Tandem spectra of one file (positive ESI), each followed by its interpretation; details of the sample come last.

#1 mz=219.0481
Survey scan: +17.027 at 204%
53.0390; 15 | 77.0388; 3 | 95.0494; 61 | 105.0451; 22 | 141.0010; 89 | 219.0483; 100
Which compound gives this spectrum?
Ion C12H11O2S+, likely [M+H]+ of C12H10O2S; structure open. Likely class: Benzene and substituted derivatives. Estimated probability 1.00. Eluted at 612 s. Energy setting: 30.
Ranked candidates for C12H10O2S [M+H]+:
- Diphenylsulfone, O=S(=O)(c1ccccc1)c1ccccc1 47%
- none of these 53%
Peak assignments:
- 219.0483 C12H11O2S+ (precursor)
- 141.0010 C6H5O2S+
- 95.0494 C6H7O+
- 53.0390 C4H5+

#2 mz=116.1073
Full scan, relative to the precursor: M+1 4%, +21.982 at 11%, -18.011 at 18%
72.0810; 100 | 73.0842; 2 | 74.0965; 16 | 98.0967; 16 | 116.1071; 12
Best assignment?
Ion formula C6H14NO+; adduct and structure open. Estimated probability 1.00. Eluted at 614 s. Energy setting: 30.
Peak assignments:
- 116.1071 C6H14NO+ (precursor)
- 98.0967 C6H12N+
- 74.0965 C4H12N+
- 72.0810 C4H10N+

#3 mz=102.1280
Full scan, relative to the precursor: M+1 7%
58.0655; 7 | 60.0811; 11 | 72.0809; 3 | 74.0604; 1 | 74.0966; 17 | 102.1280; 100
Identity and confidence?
Ion formula C6H16N+; adduct and structure open. Likely class: Organonitrogen compounds. Estimated probability 1.00. Eluted at 612 s. Energy setting: 30.
Peak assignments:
- 102.1280 C6H16N+ (precursor)
- 74.0966 C4H12N+
- 72.0809 C4H10N+
- 60.0811 C3H10N+
- 58.0655 C3H8N+

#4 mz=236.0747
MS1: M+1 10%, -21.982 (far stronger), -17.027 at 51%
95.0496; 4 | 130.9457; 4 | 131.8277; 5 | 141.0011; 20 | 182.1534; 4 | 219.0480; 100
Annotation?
Best structure, with high confidence: Diphenylsulfone, O=S(=O)(c1ccccc1)c1ccccc1 (C12H10O2S, [M+NH4]+). Likely class: Benzene and substituted derivatives. Estimated probability 0.95. Eluted at 615 s. Energy setting: 30.
Ranked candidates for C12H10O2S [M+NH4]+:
- Diphenylsulfone, O=S(=O)(c1ccccc1)c1ccccc1 95%
- none of these 5%
Peak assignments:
- 219.0480 C12H11O2S+
- 141.0011 C6H5O2S+
- 95.0496 C6H7O+

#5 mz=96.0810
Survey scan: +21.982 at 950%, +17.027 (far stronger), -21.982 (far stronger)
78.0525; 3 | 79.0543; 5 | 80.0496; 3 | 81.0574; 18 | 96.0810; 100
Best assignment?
Ion C6H10N+, likely [M+H]+ of C6H9N; structure open. Estimated probability 0.98. Eluted at 614 s. Energy setting: 30.
Ranked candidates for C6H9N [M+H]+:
- 2,5-Dimethyl-1H-pyrrole, Cc1ccc(C)[nH]1 21%
- 2,4-dimethyl-1H-pyrrole, Cc1c[nH]c(C)c1 9%
- 2,3-dimethyl-1H-pyrrole, Cc1cc[nH]c1C 5%
- none of these 65%
Peak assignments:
- 96.0810 C6H10N+ (precursor)
- 80.0496 C5H6N+
- 79.0543 C6H7+

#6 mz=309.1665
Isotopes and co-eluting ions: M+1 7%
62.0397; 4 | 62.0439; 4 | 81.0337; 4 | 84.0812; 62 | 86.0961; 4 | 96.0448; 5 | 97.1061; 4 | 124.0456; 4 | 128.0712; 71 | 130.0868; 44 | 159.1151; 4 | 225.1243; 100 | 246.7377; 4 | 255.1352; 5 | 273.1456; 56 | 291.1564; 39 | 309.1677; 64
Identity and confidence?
C12H24N2O7, [M+H]+: fructosyl-lysine or an isomer (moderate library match). NC(CCCCNCC(=O)C(O)C(O)C(O)CO)C(=O)O. Belongs to Organic acids and derivatives / Carboxylic acids and derivatives. Eluted at 613 s. Energy setting: 30.
Peak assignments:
- 309.1677 C12H25N2O7+ (precursor)
- 291.1564 C12H23N2O6+
- 273.1456 C12H21N2O5+
- 255.1352 C12H19N2O4+
- 225.1243 C11H17N2O3+
- 130.0868 C6H12NO2+
- 128.0712 C6H10NO2+
- 96.0448 C5H6NO+
- 86.0961 C5H12N+
- 84.0812 C5H10N+
- 81.0337 C5H5O+

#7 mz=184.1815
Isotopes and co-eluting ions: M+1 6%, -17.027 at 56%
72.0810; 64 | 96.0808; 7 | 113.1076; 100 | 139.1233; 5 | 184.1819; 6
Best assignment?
Ion formula C10H22N3+; adduct and structure open. Estimated probability 1.00. Eluted at 614 s. Energy setting: 30.
Peak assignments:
- 184.1819 C10H22N3+ (precursor)
- 139.1233 C8H15N2+
- 113.1076 C6H13N2+
- 96.0808 C6H10N+
- 72.0810 C4H10N+

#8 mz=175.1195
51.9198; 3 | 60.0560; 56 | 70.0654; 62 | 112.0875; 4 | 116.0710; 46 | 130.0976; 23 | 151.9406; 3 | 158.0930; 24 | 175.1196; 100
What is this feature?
Putatively Arginine (C6H14N4O2, [M+H]+): N=C(N)NCCCC(N)C(=O)O. Class: Organic acids and derivatives / Carboxylic acids and derivatives. Eluted at 614 s. Energy setting: 30.
Peak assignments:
- 175.1196 C6H15N4O2+ (precursor)
- 158.0930 C6H12N3O2+
- 130.0976 C5H12N3O+
- 116.0710 C5H10NO2+
- 70.0654 C4H8N+

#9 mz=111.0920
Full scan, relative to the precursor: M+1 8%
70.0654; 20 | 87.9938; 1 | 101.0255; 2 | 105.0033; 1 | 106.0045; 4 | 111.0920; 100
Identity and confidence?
Ion formula C6H11N2+; adduct and structure open. Estimated probability 1.00. Eluted at 614 s. Energy setting: 30.
Peak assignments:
- 111.0920 C6H11N2+ (precursor)
- 70.0654 C4H8N+

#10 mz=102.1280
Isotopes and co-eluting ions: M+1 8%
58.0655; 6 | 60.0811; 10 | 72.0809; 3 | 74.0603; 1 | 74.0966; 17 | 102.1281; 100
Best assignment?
Ion formula C6H16N+; adduct and structure open. Likely class: Organonitrogen compounds. Estimated probability 1.00. Eluted at 615 s. Energy setting: 30.
Peak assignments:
- 102.1281 C6H16N+ (precursor)
- 74.0966 C4H12N+
- 72.0809 C4H10N+
- 60.0811 C3H10N+
- 58.0655 C3H8N+

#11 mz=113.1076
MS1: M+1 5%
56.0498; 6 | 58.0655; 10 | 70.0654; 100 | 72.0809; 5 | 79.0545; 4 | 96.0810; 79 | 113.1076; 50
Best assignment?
Ion formula C6H13N2+; adduct and structure open. Estimated probability 1.00. Eluted at 614 s. Energy setting: 30.
Peak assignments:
- 113.1076 C6H13N2+ (precursor)
- 96.0810 C6H10N+
- 72.0809 C4H10N+
- 70.0654 C4H8N+
- 58.0655 C3H8N+
- 56.0498 C3H6N+

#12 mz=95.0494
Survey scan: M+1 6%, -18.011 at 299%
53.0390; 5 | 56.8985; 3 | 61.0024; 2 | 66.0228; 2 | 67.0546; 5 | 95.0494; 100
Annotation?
Ion formula C6H7O+; adduct and structure open. Estimated probability 0.97. Eluted at 613 s. Energy setting: 30.
Ranked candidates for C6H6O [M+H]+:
- 3-methylpenta-1,2,4-trien-1-one, C=CC(C)=C=C=O 19%
- 2-ethynylbut-3-enal, C#CC(C=C)C=O 14%
- 2-propa-1,2-dienylcyclopropan-1-one, C=C=CC1CC1=O 11%
- none of these 56%
Peak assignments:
- 95.0494 C6H7O+ (precursor)
- 67.0546 C5H7+
- 53.0390 C4H5+

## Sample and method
Source: Homo sapiens
Acquired on: Thermo Q Exactive Plus Orbitrap
Study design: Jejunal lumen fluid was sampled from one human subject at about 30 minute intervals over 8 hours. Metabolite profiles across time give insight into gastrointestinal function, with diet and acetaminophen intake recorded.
Method: HILIC, positive mode
Time: time point 8
Material: jejunum lumen supernatant
Run details: factor: Time point 8
Data set: Metabolomics Analysis of Time-Series Gastrointestinal Lumen Samples
Accession: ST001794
